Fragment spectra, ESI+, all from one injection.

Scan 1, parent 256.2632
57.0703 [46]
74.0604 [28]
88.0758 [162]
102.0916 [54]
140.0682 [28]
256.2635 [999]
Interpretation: [M+H]+ of C16H33NO: Palmitamide, CCCCCCCCCCCCCCCC(N)=O, or an isomer much like it. Estimated probability 0.93. Retention 7.6 min.
Ranked candidates for C16H33NO [M+H]+: Palmitamide, CCCCCCCCCCCCCCCC(N)=O, p=93%; not listed, p=7%
Peaks: 57.0703 = C4H9+; 74.0604 = C3H8NO+; 88.0758 = C4H10NO+; 102.0916 = C5H12NO+; 256.2635 = C16H34NO+ (precursor)

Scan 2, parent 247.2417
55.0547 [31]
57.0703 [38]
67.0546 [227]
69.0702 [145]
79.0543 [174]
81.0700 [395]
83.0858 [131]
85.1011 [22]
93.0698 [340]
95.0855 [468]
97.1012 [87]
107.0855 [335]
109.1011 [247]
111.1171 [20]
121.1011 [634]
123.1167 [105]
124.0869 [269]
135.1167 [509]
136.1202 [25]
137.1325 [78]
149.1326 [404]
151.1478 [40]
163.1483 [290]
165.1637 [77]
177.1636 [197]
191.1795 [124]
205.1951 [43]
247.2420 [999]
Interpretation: The ion is C18H31+. Estimated probability 1.00. Retention 6.9 min.
Peaks: 55.0547 = C4H7+; 57.0703 = C4H9+; 67.0546 = C5H7+; 69.0702 = C5H9+; 79.0543 = C6H7+; 81.0700 = C6H9+; 83.0858 = C6H11+; 93.0698 = C7H9+; 95.0855 = C7H11+; 97.1012 = C7H13+; 107.0855 = C8H11+; 109.1011 = C8H13+; 121.1011 = C9H13+; 123.1167 = C9H15+; 135.1167 = C10H15+; 137.1325 = C10H17+; 149.1326 = C11H17+ (C7H14 lost); 151.1478 = C11H19+ (C7H12 lost); 163.1483 = C12H19+ (C6H12 lost); 165.1637 = C12H21+ (C6H10 lost); 177.1636 = C13H21+ (C5H10 lost); 191.1795 = C14H23+ (C4H8 lost); 205.1951 = C15H25+ (C3H6 lost); 247.2420 = C18H31+ (precursor)

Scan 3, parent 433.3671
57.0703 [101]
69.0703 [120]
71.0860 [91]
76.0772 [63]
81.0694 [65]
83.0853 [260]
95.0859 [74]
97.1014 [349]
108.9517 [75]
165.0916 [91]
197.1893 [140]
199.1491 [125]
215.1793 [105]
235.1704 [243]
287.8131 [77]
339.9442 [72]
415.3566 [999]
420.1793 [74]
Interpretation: Ion formula probably C28H49O3+. Estimated probability 0.74. Retention 7.0 min.
Peaks: 57.0703 = C4H9+; 69.0703 = C5H9+; 71.0860 = C5H11+; 81.0694 = C6H9+; 83.0853 = C6H11+; 95.0859 = C7H11+; 97.1014 = C7H13+; 165.0916 = C10H13O2+; 197.1893 = C13H25O+; 199.1491 = C15H19+; 215.1793 = C16H23+; 235.1704 = C15H23O2+; 415.3566 = C28H47O2+ (H2O lost)

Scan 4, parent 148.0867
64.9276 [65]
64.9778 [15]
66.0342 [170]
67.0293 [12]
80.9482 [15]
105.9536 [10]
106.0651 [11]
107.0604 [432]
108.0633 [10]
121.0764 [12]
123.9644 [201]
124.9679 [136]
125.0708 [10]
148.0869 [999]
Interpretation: The ion is C8H10N3+. Estimated probability 1.00. Retention 11.8 min.
Peaks: 66.0342 = C4H4N+ (C4H6N2 lost); 107.0604 = C6H7N2+ (C2H3N lost); 148.0869 = C8H10N3+ (precursor)

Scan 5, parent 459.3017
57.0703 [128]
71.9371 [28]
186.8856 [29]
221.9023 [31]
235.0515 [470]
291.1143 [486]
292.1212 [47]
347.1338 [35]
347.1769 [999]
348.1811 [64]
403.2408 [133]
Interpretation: Ion C28H44O3P+, likely [M+H]+ of C28H43O3P; structure open. Estimated probability 0.90. Retention 9.2 min.
Ranked candidates for C28H43O3P [M+H]+: bis(2,4-ditert-butylphenyl) hydrogen phosphite, CC(C)(C)c1ccc(OP(O)Oc2ccc(C(C)(C)C)cc2C(C)(C)C)c(C(C)(C)C)c1, p=49%; bis(3,5-ditert-butylphenyl) hydrogen phosphite, CC(C)(C)c1cc(OP(O)Oc2cc(C(C)(C)C)cc(C(C)(C)C)c2)cc(C(C)(C)C)c1, p=3%; bis(3,4-ditert-butylphenyl) hydrogen phosphite, CC(C)(C)c1ccc(OP(O)Oc2ccc(C(C)(C)C)c(C(C)(C)C)c2)cc1C(C)(C)C, p=3%; not listed, p=45%
Peaks: 57.0703 = C4H9+; 235.0515 = C12H12O3P+; 291.1143 = C16H20O3P+; 347.1769 = C20H28O3P+; 403.2408 = C24H36O3P+ (C4H8 lost)

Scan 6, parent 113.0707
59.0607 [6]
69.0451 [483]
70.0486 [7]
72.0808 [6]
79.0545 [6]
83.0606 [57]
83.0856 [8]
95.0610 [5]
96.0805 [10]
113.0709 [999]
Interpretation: The ion is C5H9N2O+. Likely class: Azoles. Estimated probability 1.00. Retention 11.7 min.
Peaks: 69.0451 = C3H5N2+ (C2H4O lost); 83.0606 = C4H7N2+ (CH2O lost); 113.0709 = C5H9N2O+ (precursor)

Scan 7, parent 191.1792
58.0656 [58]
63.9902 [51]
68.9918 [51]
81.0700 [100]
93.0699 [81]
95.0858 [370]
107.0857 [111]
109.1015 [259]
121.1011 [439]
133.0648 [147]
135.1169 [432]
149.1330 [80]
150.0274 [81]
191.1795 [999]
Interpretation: The ion is C14H23+. Estimated probability 1.00. Retention 7.7 min.
Peaks: 81.0700 = C6H9+; 93.0699 = C7H9+ (C7H14 lost); 95.0858 = C7H11+ (C7H12 lost); 107.0857 = C8H11+ (C6H12 lost); 109.1015 = C8H13+ (C6H10 lost); 121.1011 = C9H13+ (C5H10 lost); 135.1169 = C10H15+ (C4H8 lost); 149.1330 = C11H17+ (C3H6 lost); 191.1795 = C14H23+ (precursor)

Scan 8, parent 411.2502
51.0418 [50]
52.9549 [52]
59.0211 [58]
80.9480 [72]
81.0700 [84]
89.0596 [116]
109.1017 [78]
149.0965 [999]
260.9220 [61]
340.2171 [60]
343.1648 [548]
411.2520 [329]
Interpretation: The ion is C24H36NaO4+. Another ion of the same compound would help confirm this. Estimated probability 0.91. Retention 6.9 min.
Peaks: 81.0700 = C6H9+; 109.1017 = C8H13+; 149.0965 = C10H13O+; 411.2520 = C24H36NaO4+ (precursor)

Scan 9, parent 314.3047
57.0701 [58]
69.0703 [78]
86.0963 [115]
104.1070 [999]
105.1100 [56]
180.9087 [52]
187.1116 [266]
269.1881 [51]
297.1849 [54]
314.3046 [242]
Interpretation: Ion C19H40NO2+, likely [M+H]+ of C19H39NO2; structure open. Estimated probability 0.95. Retention 7.2 min.
Ranked candidates for C19H39NO2 [M+H]+: N-[(2R)-1-hydroxy-3-methylbutan-2-yl]tetradecanamide, CCCCCCCCCCCCCC(=O)NC(CO)C(C)C, p=16%; not listed, p=84%
Peaks: 57.0701 = C4H9+; 69.0703 = C5H9+; 86.0963 = C5H12N+; 104.1070 = C5H14NO+; 314.3046 = C19H40NO2+ (precursor)

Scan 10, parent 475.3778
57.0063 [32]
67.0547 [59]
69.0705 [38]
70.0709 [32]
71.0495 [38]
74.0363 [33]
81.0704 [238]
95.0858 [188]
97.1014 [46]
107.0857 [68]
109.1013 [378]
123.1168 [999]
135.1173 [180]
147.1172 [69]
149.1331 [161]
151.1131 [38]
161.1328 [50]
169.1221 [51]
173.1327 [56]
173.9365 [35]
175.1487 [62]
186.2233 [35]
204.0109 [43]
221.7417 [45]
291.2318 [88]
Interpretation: The ion is C30H51O4+. Estimated probability 0.98. Retention 8.0 min.
Peaks: 67.0547 = C5H7+; 81.0704 = C6H9+; 95.0858 = C7H11+; 97.1014 = C7H13+; 107.0857 = C8H11+; 109.1013 = C8H13+; 123.1168 = C9H15+; 135.1173 = C10H15+; 147.1172 = C11H15+; 149.1331 = C11H17+; 161.1328 = C12H17+; 169.1221 = C10H17O2+; 173.1327 = C13H17+; 175.1487 = C13H19+; 291.2318 = C19H31O2+

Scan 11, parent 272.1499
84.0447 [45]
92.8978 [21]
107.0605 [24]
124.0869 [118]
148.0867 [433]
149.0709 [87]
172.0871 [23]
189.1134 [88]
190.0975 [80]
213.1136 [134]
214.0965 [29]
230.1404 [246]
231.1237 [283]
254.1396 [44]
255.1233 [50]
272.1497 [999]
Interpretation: The ion is C14H18N5O+. Another ion of the same compound would help confirm this. Estimated probability 0.92. Retention 11.8 min.
Peaks: 84.0447 = C4H6NO+; 107.0605 = C6H7N2+; 124.0869 = C6H10N3+; 148.0867 = C8H10N3+; 149.0709 = C8H9N2O+; 172.0871 = C10H10N3+; 189.1134 = C10H13N4+ (C4H5NO lost); 190.0975 = C10H12N3O+ (C4H6N2 lost); 213.1136 = C12H13N4+ (C2H5NO lost); 230.1404 = C12H16N5+ (C2H2O lost); 231.1237 = C12H15N4O+ (C2H3N lost); 254.1396 = C14H16N5+ (H2O lost); 255.1233 = C14H15N4O+ (NH3 lost); 272.1497 = C14H18N5O+ (precursor)

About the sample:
Organism or sample type: Rattus norvegicus
Instrument: Q Exactive
Preparation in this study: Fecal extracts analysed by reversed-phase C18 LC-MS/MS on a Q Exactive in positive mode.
Treatment: control diet
Setting: normal light-dark cycle
Material: feces
Project: ONR Primary - Rat - fecal
